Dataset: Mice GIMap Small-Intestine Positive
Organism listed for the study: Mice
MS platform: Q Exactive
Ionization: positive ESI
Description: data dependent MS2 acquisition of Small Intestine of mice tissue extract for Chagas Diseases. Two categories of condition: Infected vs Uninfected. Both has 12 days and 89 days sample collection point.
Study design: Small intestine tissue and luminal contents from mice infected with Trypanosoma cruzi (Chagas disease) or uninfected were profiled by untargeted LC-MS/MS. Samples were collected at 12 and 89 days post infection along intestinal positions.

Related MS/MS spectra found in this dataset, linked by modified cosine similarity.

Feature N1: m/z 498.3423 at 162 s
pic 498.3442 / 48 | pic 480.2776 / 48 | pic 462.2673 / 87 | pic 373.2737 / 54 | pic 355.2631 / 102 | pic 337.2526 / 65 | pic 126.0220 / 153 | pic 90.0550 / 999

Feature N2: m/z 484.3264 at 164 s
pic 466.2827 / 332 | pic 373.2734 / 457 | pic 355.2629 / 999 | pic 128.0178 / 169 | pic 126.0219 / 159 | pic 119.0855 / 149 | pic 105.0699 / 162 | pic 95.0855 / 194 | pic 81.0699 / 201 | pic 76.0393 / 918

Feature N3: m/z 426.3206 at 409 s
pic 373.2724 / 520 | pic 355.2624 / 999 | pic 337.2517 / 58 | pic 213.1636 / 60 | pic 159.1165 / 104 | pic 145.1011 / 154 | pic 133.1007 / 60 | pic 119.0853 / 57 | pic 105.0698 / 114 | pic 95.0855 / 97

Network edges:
N2 vs N3: delta m/z 58.0058, +C2H2O2
N1 vs N2: delta m/z 14.0159, +CH2

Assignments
N3: Fragments: 373.2724 C24H37O3+, 355.2624 C24H35O2+. Neutral formula C24H40O5 ([M+NH4]+); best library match cholic acid, SMILES CC(CCC(=O)O)C1CCC2C3C(O)CC4CC(O)CCC4(C)C3CC(O)C12C. Class: Steroids and steroid derivatives.
N2: Best ion formula, uncertain: C26H46NO7+.
N1: Fragment formulas: 355.2631 C24H35O2+, 90.0550 C3H8NO2+. Formula only (level 4): ion C27H48NO7+; adduct uncertain.
